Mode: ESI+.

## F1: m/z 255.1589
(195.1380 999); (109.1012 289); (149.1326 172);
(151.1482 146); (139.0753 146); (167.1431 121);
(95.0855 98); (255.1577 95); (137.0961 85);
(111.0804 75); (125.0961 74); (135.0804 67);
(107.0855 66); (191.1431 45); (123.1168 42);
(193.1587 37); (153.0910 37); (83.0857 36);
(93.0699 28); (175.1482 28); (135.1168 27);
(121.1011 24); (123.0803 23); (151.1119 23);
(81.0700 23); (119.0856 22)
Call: Composition C14H23O4+; not identified further. Confidence 0.99. tR 642 s.
Peak formulas, by exact mass: 255.1577 C14H23O4+ precursor | 195.1380 C12H19O2+ (C2H4O2 lost) | 191.1431 C13H19O+ (CH2O2 + H2O lost) | 167.1431 C11H19O+ (C3H4O3 lost) | 151.1482 C11H19+ | 149.1326 C11H17+ | 139.0753 C8H11O2+ | 137.0961 C9H13O+ | 135.0804 C9H11O+ | 125.0961 C8H13O+ | 123.1168 C9H15+ | 111.0804 C7H11O+ | 109.1012 C8H13+ | 107.0855 C8H11+ | 95.0855 C7H11+

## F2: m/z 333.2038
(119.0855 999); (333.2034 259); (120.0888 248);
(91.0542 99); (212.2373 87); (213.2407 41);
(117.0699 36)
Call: C18H30NaO4+; most likely C18H30O4 as [M+Na]+. No structure assigned. Confidence 0.90. tR 643 s.
Peak formulas, by exact mass: 333.2034 C18H30NaO4+ precursor | 119.0855 C9H11+ | 91.0542 C7H7+

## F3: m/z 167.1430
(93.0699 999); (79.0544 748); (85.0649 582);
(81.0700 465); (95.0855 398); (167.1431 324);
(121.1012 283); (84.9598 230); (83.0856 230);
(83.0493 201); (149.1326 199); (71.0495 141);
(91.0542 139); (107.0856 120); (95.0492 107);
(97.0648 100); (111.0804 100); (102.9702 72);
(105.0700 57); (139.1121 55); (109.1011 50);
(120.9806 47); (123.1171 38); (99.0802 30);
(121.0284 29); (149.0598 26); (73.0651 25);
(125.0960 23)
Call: Composition C11H19O+; not identified further. Confidence 1.00. tR 643 s.
Peak formulas, by exact mass: 167.1431 C11H19O+ precursor | 149.1326 C11H17+ (H2O lost) | 139.1121 C9H15O+ (C2H4 lost) | 121.1012 C9H13+ (C2H6O lost) | 111.0804 C7H11O+ (C4H8 lost) | 109.1011 C8H13+ (C3H6O lost) | 107.0856 C8H11+ (C3H8O lost) | 105.0700 C8H9+ (C3H10O lost) | 97.0648 C6H9O+ (C5H10 lost) | 95.0855 C7H11+ (C4H8O lost) | 95.0492 C6H7O+ (C5H12 lost) | 93.0699 C7H9+ (C4H10O lost) | 91.0542 C7H7+ (C4H12O lost) | 85.0649 C5H9O+ (C6H10 lost) | 83.0856 C6H11+ (C5H8O lost) | 83.0493 C5H7O+ (C6H12 lost) | 81.0700 C6H9+ (C5H10O lost) | 79.0544 C6H7+ (C5H12O lost) | 71.0495 C4H7O+ (C7H12 lost)

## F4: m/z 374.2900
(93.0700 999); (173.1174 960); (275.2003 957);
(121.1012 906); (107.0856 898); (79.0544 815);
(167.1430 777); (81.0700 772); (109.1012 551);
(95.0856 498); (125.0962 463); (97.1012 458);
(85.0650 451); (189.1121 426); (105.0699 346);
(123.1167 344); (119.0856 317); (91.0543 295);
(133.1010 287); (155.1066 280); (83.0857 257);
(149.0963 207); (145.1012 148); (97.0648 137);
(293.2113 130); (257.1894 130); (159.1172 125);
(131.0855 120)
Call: C20H40NO5+; most likely C20H36O5 as [M+NH4]+. No structure assigned. Confidence 0.91. tR 644 s.
Peak formulas, by exact mass: 293.2113 C18H29O3+ (C2H11NO2 lost) | 275.2003 C18H27O2+ (C2H13NO3 lost) | 257.1894 C18H25O+ | 189.1121 C9H17O4+ | 173.1174 C9H17O3+ | 167.1430 C11H19O+ | 159.1172 C12H15+ | 155.1066 C9H15O2+ | 149.0963 C10H13O+ | 145.1012 C11H13+ | 133.1010 C10H13+ | 131.0855 C10H11+ | 125.0962 C8H13O+ | 123.1167 C9H15+ | 121.1012 C9H13+ | 119.0856 C9H11+ | 109.1012 C8H13+ | 107.0856 C8H11+ | 105.0699 C8H9+ | 97.1012 C7H13+ | 97.0648 C6H9O+ | 95.0856 C7H11+ | 93.0700 C7H9+ | 91.0543 C7H7+ | 85.0650 C5H9O+ | 83.0857 C6H11+ | 81.0700 C6H9+ | 79.0544 C6H7+

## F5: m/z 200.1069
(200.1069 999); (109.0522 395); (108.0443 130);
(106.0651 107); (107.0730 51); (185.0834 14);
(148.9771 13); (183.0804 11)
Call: C13H14NO+; most likely C13H13NO as [M+H]+. No structure assigned. Confidence 1.00. tR 645 s.
Peak formulas, by exact mass: 200.1069 C13H14NO+ precursor | 109.0522 C6H7NO+• | 108.0443 C6H6NO+ (C7H8 lost) | 107.0730 C7H9N+• | 106.0651 C7H8N+ (C6H6O lost)

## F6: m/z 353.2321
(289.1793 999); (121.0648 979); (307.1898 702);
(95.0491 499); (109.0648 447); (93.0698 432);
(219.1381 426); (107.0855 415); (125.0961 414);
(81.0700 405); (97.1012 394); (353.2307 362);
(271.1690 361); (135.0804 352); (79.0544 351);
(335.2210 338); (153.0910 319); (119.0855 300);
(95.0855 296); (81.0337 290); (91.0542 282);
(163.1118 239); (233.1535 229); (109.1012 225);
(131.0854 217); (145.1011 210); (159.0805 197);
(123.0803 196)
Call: Composition C20H33O5+; not identified further. Confidence 1.00. tR 646 s.
Peak formulas, by exact mass: 353.2307 C20H33O5+ precursor | 335.2210 C20H31O4+ (H2O lost) | 307.1898 C18H27O4+ (C2H6O lost) | 289.1793 C18H25O3+ (C2H8O2 lost) | 271.1690 C18H23O2+ (C2H10O3 lost) | 233.1535 C15H21O2+ | 219.1381 C14H19O2+ | 163.1118 C11H15O+ | 159.0805 C11H11O+ | 153.0910 C9H13O2+ | 145.1011 C11H13+ | 135.0804 C9H11O+ | 131.0854 C10H11+ | 125.0961 C8H13O+ | 123.0803 C8H11O+ | 121.0648 C8H9O+ | 119.0855 C9H11+ | 109.1012 C8H13+ | 109.0648 C7H9O+ | 107.0855 C8H11+ | 97.1012 C7H13+ | 95.0855 C7H11+ | 95.0491 C6H7O+ | 93.0698 C7H9+ | 91.0542 C7H7+ | 81.0700 C6H9+ | 81.0337 C5H5O+ | 79.0544 C6H7+

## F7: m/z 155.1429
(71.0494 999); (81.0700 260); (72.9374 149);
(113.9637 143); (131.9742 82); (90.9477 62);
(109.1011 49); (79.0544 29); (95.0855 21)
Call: C10H19O+; most likely C10H18O as [M+H]+. No structure assigned. Confidence 0.99. tR 646 s.
Candidates for C10H18O [M+H]+, with the chance of each: dec-3-en-2-one, CCCCCCC=CC(C)=O (0.36) | dec-2-enal, CCCCCCCC=CC=O (0.08) | Linalool, C=CC(C)(O)CCC=C(C)C (0.08) | none of these (0.48)
Peak formulas, by exact mass: 109.1011 C8H13+ (C2H6O lost) | 81.0700 C6H9+ (C4H10O lost) | 71.0494 C4H7O+ (C6H12 lost)

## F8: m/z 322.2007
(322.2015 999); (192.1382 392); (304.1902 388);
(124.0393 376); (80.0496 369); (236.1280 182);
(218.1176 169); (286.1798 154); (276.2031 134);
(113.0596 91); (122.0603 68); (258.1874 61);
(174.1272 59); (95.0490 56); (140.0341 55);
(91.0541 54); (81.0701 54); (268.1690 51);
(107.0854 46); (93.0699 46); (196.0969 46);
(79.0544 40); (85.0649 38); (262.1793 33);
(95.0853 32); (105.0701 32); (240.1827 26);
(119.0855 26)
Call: Composition C18H28NO4+; not identified further. Confidence 0.95. tR 647 s.
Peak formulas, by exact mass: 322.2015 C18H28NO4+ precursor | 304.1902 C18H26NO3+ (H2O lost) | 286.1798 C18H24NO2+ (2 H2O lost) | 268.1690 C18H22NO+ (3 H2O lost) | 262.1793 C16H24NO2+ (C2H4O2 lost) | 236.1280 C13H18NO3+ (C5H10O lost) | 218.1176 C13H16NO2+ | 196.0969 C10H14NO3+ | 192.1382 C12H18NO+ | 174.1272 C12H16N+ | 140.0341 C6H6NO3+ | 124.0393 C6H6NO2+ | 122.0603 C7H8NO+ | 119.0855 C9H11+ | 113.0596 C6H9O2+ | 107.0854 C8H11+ | 105.0701 C8H9+ | 95.0853 C7H11+ | 95.0490 C6H7O+ | 93.0699 C7H9+ | 91.0541 C7H7+ | 85.0649 C5H9O+ | 81.0701 C6H9+ | 80.0496 C5H6N+ | 79.0544 C6H7+

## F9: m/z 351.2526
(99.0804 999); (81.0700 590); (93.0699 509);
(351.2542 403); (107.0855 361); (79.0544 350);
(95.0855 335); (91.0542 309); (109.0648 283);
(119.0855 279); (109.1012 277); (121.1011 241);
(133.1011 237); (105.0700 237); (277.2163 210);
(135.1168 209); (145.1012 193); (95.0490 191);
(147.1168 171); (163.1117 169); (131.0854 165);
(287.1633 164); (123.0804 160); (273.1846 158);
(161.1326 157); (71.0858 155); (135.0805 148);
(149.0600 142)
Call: C21H35O4+; most likely C21H34O4 as [M+H]+. No structure assigned. Confidence 0.82. tR 648 s.
Peak formulas, by exact mass: 351.2542 C21H35O4+ precursor | 277.2163 C18H29O2+ (C3H6O2 lost) | 273.1846 C18H25O2+ (C3H10O2 lost) | 163.1117 C11H15O+ | 161.1326 C12H17+ | 149.0600 C9H9O2+ | 147.1168 C11H15+ | 145.1012 C11H13+ | 135.1168 C10H15+ | 135.0805 C9H11O+ | 133.1011 C10H13+ | 131.0854 C10H11+ | 123.0804 C8H11O+ | 121.1011 C9H13+ | 119.0855 C9H11+ | 109.1012 C8H13+ | 109.0648 C7H9O+ | 107.0855 C8H11+ | 105.0700 C8H9+ | 99.0804 C6H11O+ | 95.0855 C7H11+ | 95.0490 C6H7O+ | 93.0699 C7H9+ | 91.0542 C7H7+ | 81.0700 C6H9+ | 79.0544 C6H7+ | 71.0858 C5H11+

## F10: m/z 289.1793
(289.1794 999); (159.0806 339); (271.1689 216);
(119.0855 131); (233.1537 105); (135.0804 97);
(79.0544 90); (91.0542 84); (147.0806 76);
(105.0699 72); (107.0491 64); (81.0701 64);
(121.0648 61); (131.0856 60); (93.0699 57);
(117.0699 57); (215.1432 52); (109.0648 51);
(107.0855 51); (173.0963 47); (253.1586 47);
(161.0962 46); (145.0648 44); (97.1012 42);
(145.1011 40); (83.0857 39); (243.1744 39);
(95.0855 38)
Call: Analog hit: a known compound | CCCCC=CC=CC1=C(C=CCCCCC(=O)O)CCC1=O | [M+H]+ | delta -28.0313 | -C2H4. So [M+H]+ of C18H24O3. The scaffold is a hypothesis. tR 651 s.
Peak formulas, by exact mass: 289.1794 C18H25O3+ precursor | 271.1689 C18H23O2+ (H2O lost) | 253.1586 C18H21O+ (2 H2O lost) | 243.1744 C17H23O+ (CH2O2 lost) | 215.1432 C15H19O+ (C3H6O2 lost) | 173.0963 C12H13O+ | 161.0962 C11H13O+ | 159.0806 C11H11O+ | 147.0806 C10H11O+ | 145.1011 C11H13+ | 145.0648 C10H9O+ | 135.0804 C9H11O+ | 131.0856 C10H11+ | 121.0648 C8H9O+ | 119.0855 C9H11+ | 117.0699 C9H9+ | 107.0491 C7H7O+ | 105.0699 C8H9+ | 95.0855 C7H11+ | 93.0699 C7H9+ | 91.0542 C7H7+ | 81.0701 C6H9+ | 79.0544 C6H7+

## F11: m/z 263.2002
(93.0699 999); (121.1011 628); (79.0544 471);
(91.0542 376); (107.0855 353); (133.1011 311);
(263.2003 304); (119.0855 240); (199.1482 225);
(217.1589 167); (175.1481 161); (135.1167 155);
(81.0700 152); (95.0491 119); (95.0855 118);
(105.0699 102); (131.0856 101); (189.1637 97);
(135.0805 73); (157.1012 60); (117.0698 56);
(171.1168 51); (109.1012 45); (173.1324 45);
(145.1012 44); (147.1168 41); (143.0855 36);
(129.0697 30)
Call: Composition C17H27O2+; not identified further. Confidence 1.00. tR 653 s.
Peak formulas, by exact mass: 263.2003 C17H27O2+ precursor | 217.1589 C15H21O+ (C2H6O lost) | 199.1482 C15H19+ (C2H8O2 lost) | 189.1637 C14H21+ (C3H6O2 lost) | 175.1481 C13H19+ (C4H8O2 lost) | 173.1324 C13H17+ (C4H10O2 lost) | 147.1168 C11H15+ | 145.1012 C11H13+ | 135.1167 C10H15+ | 135.0805 C9H11O+ | 133.1011 C10H13+ | 131.0856 C10H11+ | 121.1011 C9H13+ | 119.0855 C9H11+ | 117.0698 C9H9+ | 109.1012 C8H13+ | 107.0855 C8H11+ | 105.0699 C8H9+ | 95.0855 C7H11+ | 95.0491 C6H7O+ | 93.0699 C7H9+ | 91.0542 C7H7+ | 81.0700 C6H9+ | 79.0544 C6H7+

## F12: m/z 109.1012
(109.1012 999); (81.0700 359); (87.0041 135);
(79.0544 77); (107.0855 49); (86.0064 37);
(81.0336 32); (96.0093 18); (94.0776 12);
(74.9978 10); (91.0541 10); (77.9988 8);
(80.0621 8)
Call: Composition C8H13+; not identified further. Confidence 1.00. tR 655 s.
Peak formulas, by exact mass: 109.1012 C8H13+ precursor | 81.0700 C6H9+ (C2H4 lost) | 79.0544 C6H7+ (C2H6 lost)

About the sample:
Organism: Solanum lycopersicum
MS platform: Q Exactive
Sample: time: 1 days post planting; extract: methanol-water (1:1); method: Scherzo column, positive ESI, Q Exactive; material: Seedling
Title: Tomato Endophyte Positive Mode
